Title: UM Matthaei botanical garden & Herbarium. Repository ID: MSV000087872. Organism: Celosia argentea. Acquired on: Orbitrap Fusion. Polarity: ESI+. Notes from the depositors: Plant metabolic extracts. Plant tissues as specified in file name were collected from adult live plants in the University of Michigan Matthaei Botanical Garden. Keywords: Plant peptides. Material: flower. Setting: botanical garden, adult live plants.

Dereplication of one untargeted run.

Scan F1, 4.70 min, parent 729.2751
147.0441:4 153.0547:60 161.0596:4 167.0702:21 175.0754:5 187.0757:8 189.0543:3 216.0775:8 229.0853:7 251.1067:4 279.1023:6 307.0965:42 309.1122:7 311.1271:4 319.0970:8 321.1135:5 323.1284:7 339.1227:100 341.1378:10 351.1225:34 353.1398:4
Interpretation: Composition C37H45O15+; not identified further. Estimated probability 0.92.
Peaks: 351.1225 C21H19O5+; 341.1378 C20H21O5+; 339.1227 C20H19O5+; 323.1284 C20H19O4+; 319.0970 C20H15O4+; 309.1122 C19H17O4+; 307.0965 C19H15O4+; 279.1023 C18H15O3+; 229.0853 C14H13O3+; 187.0757 C12H11O2+; 175.0754 C11H11O2+; 167.0702 C9H11O3+; 161.0596 C10H9O2+; 153.0547 C8H9O3+; 147.0441 C9H7O2+

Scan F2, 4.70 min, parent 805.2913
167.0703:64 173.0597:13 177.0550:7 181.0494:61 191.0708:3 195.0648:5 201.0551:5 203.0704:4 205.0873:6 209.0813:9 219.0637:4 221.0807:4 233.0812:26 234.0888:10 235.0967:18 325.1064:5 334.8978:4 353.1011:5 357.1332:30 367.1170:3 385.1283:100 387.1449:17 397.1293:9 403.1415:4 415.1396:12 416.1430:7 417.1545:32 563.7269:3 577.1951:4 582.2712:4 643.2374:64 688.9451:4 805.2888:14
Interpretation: Composition C39H49O18+; not identified further. Class: Lignan glycosides. Estimated probability 0.94.
Peaks: 805.2888 precursor; 643.2374 C33H39O13+; 417.1545 C22H25O8+; 415.1396 C22H23O8+; 397.1293 C22H21O7+; 387.1449 C21H23O7+; 385.1283 C21H21O7+; 357.1332 C20H21O6+; 353.1011 C20H17O6+; 325.1064 C19H17O5+; 235.0967 C13H15O4+; 234.0888 C13H14O4+•; 233.0812 C13H13O4+; 209.0813 C11H13O4+; 201.0551 C12H9O3+; 195.0648 C10H11O4+; 181.0494 C9H9O4+; 177.0550 C10H9O3+; 173.0597 C11H9O2+; 167.0703 C9H11O3+

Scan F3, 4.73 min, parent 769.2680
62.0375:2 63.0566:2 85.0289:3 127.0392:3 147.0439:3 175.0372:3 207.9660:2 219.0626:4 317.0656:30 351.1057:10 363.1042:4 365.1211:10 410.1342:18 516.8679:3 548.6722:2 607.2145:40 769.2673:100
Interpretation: Ion C37H46NaO16+, likely [M+Na]+ of C37H46O16; structure open. Estimated probability 0.93.
Structure candidates for C37H46O16 [M+Na]+, most likely first: COc1cc(C2OCC3C(c4cc(OC)c(OC(CO)C(O)c5ccc(OC6OC(CO)C(O)C(O)C6O)c(OC)c5)c(OC)c4)OCC23)ccc1O (in silico), p=14%; COc1cc(C2OC(c3cc(OC)c(OC(CO)C(O)c4ccc(OC5OC(CO)C(O)C(O)C5O)c(OC)c4)c(OC)c3)C3COCC23)ccc1O, p=4%; not listed, p=82%
Peaks: 769.2673 precursor; 607.2145 C31H36NaO11+; 410.1342 C21H23NaO7+•; 365.1211 C16H22NaO8+; 363.1042 C16H20NaO8+; 351.1057 C15H20NaO8+; 317.0656 C16H13O7+; 219.0626 C10H12NaO4+; 175.0372 C8H8NaO3+; 147.0439 C9H7O2+; 127.0392 C6H7O3+; 85.0289 C4H5O2+

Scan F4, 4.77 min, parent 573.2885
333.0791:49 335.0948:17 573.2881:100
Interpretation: Ion C26H46NaO12+, likely [M+Na]+ of C26H46O12; structure open. Estimated probability 0.99.
Peaks: 573.2881 precursor; 335.0948 C11H20NaO10+; 333.0791 C11H18NaO10+

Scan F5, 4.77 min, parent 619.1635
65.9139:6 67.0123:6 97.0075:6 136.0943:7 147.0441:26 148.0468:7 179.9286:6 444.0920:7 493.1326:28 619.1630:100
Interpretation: Composition C27H32NaO15+; not identified further. Estimated probability 0.94.
Peaks: 619.1630 precursor; 493.1326 C21H26NaO12+; 147.0441 C9H7O2+

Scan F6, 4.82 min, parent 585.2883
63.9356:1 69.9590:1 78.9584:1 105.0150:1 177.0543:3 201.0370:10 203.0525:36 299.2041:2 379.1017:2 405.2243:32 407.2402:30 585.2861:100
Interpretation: Ion C27H46NaO12+, likely [M+Na]+ of C27H46O12; structure open. Class: Prenol lipids. Estimated probability 0.99.
Peaks: 585.2861 precursor; 407.2402 C21H36NaO6+; 405.2243 C21H34NaO6+; 203.0525 C6H12NaO6+; 201.0370 C6H10NaO6+; 177.0543 C10H9O3+

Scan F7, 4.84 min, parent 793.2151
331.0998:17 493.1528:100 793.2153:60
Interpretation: Ion C34H42NaO20+, likely [M+Na]+ of C34H42O20; structure open. Class: Flavonoids. Estimated probability 0.98.
Peaks: 793.2153 precursor; 493.1528 C18H30NaO14+; 331.0998 C12H20NaO9+

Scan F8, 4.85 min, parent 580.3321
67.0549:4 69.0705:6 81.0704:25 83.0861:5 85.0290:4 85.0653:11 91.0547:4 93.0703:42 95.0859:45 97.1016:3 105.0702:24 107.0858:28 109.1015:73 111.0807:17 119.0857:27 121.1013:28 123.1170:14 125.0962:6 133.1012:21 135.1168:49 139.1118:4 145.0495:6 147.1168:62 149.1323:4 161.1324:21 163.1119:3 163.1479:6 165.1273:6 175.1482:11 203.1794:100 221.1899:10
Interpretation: Ion C27H50NO12+, likely [M+NH4]+ of C27H46O12; structure open. Estimated probability 0.99.
Peaks: 221.1899 C15H25O+; 203.1794 C15H23+; 175.1482 C13H19+; 165.1273 C11H17O+; 163.1479 C12H19+; 161.1324 C12H17+; 147.1168 C11H15+; 145.0495 C6H9O4+; 139.1118 C9H15O+; 135.1168 C10H15+; 133.1012 C10H13+; 125.0962 C8H13O+; 123.1170 C9H15+; 121.1013 C9H13+; 119.0857 C9H11+; 111.0807 C7H11O+; 109.1015 C8H13+; 107.0858 C8H11+; 105.0702 C8H9+; 95.0859 C7H11+; 93.0703 C7H9+; 85.0653 C5H9O+; 85.0290 C4H5O2+; 83.0861 C6H11+; 81.0704 C6H9+; 69.0705 C5H9+; 67.0549 C5H7+

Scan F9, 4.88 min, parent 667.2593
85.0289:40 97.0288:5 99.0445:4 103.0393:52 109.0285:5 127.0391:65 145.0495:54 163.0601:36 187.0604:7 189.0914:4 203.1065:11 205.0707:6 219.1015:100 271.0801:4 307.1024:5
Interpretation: Composition C32H43O15+; not identified further. Estimated probability 0.99.
Peaks: 307.1024 C12H19O9+; 219.1015 C13H15O3+; 205.0707 C8H13O6+; 203.1065 C13H15O2+; 189.0914 C12H13O2+; 187.0604 C8H11O5+; 163.0601 C6H11O5+; 145.0495 C6H9O4+; 127.0391 C6H7O3+; 109.0285 C6H5O2+; 103.0393 C4H7O3+; 99.0445 C5H7O2+; 97.0288 C5H5O2+; 85.0289 C4H5O2+

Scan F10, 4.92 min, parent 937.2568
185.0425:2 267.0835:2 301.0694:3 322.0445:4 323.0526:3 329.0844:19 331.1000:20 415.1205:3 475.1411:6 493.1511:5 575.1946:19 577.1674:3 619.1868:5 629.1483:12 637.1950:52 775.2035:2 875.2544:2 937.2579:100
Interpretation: Ion C40H50NaO24+, likely [M+Na]+ of C40H50O24; structure open. Class: Flavonoids. Estimated probability 0.96.
Peaks: 937.2579 precursor; 775.2035 C34H40NaO19+; 637.1950 C24H38NaO18+; 629.1483 C28H30NaO15+; 577.1674 C29H30NaO11+; 575.1946 C23H36NaO15+; 493.1511 C27H25O9+; 475.1411 C18H28NaO13+; 415.1205 C16H24NaO11+; 331.1000 C12H20NaO9+; 329.0844 C12H18NaO9+; 323.0526 C16H12NaO6+; 301.0694 C14H14NaO6+; 185.0425 C6H10NaO5+

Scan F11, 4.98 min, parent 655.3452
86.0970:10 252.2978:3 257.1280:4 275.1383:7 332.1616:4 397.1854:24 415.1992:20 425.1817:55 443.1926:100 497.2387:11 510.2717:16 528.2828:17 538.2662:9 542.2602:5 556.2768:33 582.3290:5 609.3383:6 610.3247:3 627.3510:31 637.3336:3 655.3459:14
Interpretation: Ion C33H47N6O8+, likely [M+H]+ of C33H46N6O8; structure open. Class: Carboxylic acids and derivatives. Estimated probability 0.98.
Peaks: 655.3459 precursor; 627.3510 C32H47N6O7+ loss of CO; 609.3383 C32H45N6O6+ loss of CH2O2; 582.3290 C31H44N5O6+ loss of C2H3NO2; 556.2768 C28H38N5O7+ loss of C5H9NO; 542.2602 C27H36N5O7+; 538.2662 C28H36N5O6+; 528.2828 C27H38N5O6+; 510.2717 C27H36N5O5+; 497.2387 C26H33N4O6+; 443.1926 C22H27N4O6+; 425.1817 C22H25N4O5+; 397.1854 C20H29O8+; 275.1383 C15H19N2O3+; 86.0970 C5H12N+

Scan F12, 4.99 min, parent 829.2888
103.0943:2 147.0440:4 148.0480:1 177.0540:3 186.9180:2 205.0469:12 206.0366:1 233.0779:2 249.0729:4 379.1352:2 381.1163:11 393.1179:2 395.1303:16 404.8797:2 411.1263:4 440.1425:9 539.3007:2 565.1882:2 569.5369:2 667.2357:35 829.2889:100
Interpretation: Ion C39H50NaO18+, likely [M+Na]+ of C39H50O18; structure open. Class: Lignan glycosides. Estimated probability 0.96.
Structure candidates for C39H50O18 [M+Na]+, most likely first: COc1cc(C2OCC3C(c4cc(OC)c(OC(CO)C(O)c5cc(OC)c(OC6OC(CO)C(O)C(O)C6O)c(OC)c5)c(OC)c4)OCC23)cc(OC)c1O, p=29%; COc1cc(C(O)C(CO)Oc2c(OC)cc(C3OCC4C(c5cc(OC)c(OC6OC(CO)C(O)C(O)C6O)c(OC)c5)OCC34)cc2OC)cc(OC)c1O, p=7%; COc1cc(C2OCC3C(c4cc(OC)c(OC(CO)C(O)c5ccc(OC)c(OC6OC(CO)C(O)C(O)C6O)c5OC)c(OC)c4)OCC23)cc(OC)c1O (in silico), p=3%; not listed, p=61%
Peaks: 829.2889 precursor; 667.2357 C33H40NaO13+; 565.1882 C25H34NaO13+; 539.3007 C32H43O7+; 440.1425 C31H20O3+•; 411.1263 C17H24NaO10+; 395.1303 C17H24NaO9+; 393.1179 C19H21O9+; 381.1163 C16H22NaO9+; 249.0729 C11H14NaO5+; 233.0779 C11H14NaO4+; 205.0469 C9H10NaO4+; 177.0540 C10H9O3+; 147.0440 C9H7O2+

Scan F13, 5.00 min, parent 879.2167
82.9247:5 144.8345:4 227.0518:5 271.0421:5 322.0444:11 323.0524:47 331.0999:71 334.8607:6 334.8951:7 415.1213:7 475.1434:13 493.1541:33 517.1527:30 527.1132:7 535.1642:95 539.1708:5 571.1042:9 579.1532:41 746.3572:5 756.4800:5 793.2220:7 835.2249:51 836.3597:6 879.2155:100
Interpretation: Ion C37H44NaO23+, likely [M+Na]+ of C37H44O23; structure open. Class: Flavonoids. Estimated probability 0.91.
Peaks: 879.2155 precursor; 835.2249 C36H44NaO21+ loss of CO2; 579.1532 C21H32NaO17+; 571.1042 C25H24NaO14+; 517.1527 C20H30NaO14+; 415.1213 C16H24NaO11+; 331.0999 C12H20NaO9+; 323.0524 C16H12NaO6+; 322.0444 C16H11NaO6+•; 271.0421 C9H12NaO8+

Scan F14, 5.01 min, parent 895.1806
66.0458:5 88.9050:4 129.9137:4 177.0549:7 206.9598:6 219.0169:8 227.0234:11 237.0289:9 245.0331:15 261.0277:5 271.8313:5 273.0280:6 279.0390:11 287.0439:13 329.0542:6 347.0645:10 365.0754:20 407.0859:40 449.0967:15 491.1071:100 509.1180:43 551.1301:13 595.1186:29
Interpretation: No confident match or formula.

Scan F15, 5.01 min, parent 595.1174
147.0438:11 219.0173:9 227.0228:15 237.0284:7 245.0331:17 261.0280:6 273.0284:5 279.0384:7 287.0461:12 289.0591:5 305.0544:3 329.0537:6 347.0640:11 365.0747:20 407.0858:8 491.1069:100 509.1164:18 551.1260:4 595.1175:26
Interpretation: Unassigned.

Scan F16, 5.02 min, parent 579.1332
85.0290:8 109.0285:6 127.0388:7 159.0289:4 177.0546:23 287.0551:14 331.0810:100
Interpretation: Ion C26H27O15+, likely [M+H]+ of C26H26O15; structure open. Estimated probability 0.95.
Structure candidates for C26H26O15 [M+H]+, most likely first: COc1cc(O)c2c(=O)c(OC3OC(COC(=O)CC(=O)O)C(O)C(O)C3O)c(-c3ccc(O)c(OC)c3)oc2c1 (in silico), p=12%; not listed, p=88%
Peaks: 331.0810 C17H15O7+; 287.0551 C15H11O6+; 177.0546 C10H9O3+; 159.0289 C6H7O5+; 127.0388 C6H7O3+; 109.0285 C6H5O2+; 85.0290 C4H5O2+

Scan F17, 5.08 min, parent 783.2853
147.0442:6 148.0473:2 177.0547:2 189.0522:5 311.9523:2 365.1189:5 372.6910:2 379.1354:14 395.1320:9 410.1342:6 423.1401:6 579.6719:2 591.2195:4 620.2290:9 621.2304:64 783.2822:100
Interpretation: Ion C38H48NaO16+, likely [M+Na]+ of C38H48O16; structure open. Estimated probability 0.93.
Structure candidates for C38H48O16 [M+Na]+, most likely first: COc1cc(C2OCC3C(c4cc(OC)c(OC(C)C(O)c5cc(OC)c(OC6OC(CO)C(O)C(O)C6O)c(OC)c5)c(OC)c4)OCC23)ccc1O (in silico), p=6%; COc1cc(C2OCC3C(c4cc(OC)c(OC(CO)C(OC)c5ccc(OC6OC(CO)C(O)C(O)C6O)c(OC)c5)c(OC)c4)OCC23)ccc1O (in silico), p=6%; COc1cc(C(OC)C(CO)Oc2c(OC)cc(C3Oc4c(OC)cc(C=CCO)cc4C3CO)cc2OC)ccc1OC1OC(CO)C(O)C(O)C1O (in silico), p=4%; not listed, p=84%
Peaks: 783.2822 precursor; 621.2304 C32H38NaO11+; 620.2290 C25H41NaO16+•; 591.2195 C31H36NaO10+; 395.1320 C17H24NaO9+; 379.1354 C17H24NaO8+; 189.0522 C9H10NaO3+; 147.0442 C9H7O2+

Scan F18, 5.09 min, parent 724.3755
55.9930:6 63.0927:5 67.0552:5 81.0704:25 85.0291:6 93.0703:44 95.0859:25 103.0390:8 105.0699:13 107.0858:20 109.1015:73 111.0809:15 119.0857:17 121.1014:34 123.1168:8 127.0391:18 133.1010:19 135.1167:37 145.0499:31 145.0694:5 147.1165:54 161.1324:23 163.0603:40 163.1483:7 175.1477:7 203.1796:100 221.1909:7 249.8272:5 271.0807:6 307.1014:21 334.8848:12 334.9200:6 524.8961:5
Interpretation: Ion C33H58NO16+, likely [M+NH4]+ of C33H54O16; structure open. Class: Saccharolipids. Estimated probability 0.95.
Peaks: 271.0807 C12H15O7+; 221.1909 C15H25O+; 203.1796 C15H23+; 175.1477 C13H19+; 163.1483 C12H19+; 163.0603 C6H11O5+; 161.1324 C12H17+; 147.1165 C11H15+; 145.0499 C6H9O4+; 135.1167 C10H15+; 133.1010 C10H13+; 127.0391 C6H7O3+; 123.1168 C9H15+; 121.1014 C9H13+; 119.0857 C9H11+; 111.0809 C7H11O+; 109.1015 C8H13+; 107.0858 C8H11+; 105.0699 C8H9+; 103.0390 C4H7O3+; 95.0859 C7H11+; 93.0703 C7H9+; 85.0291 C4H5O2+; 81.0704 C6H9+; 67.0552 C5H7+
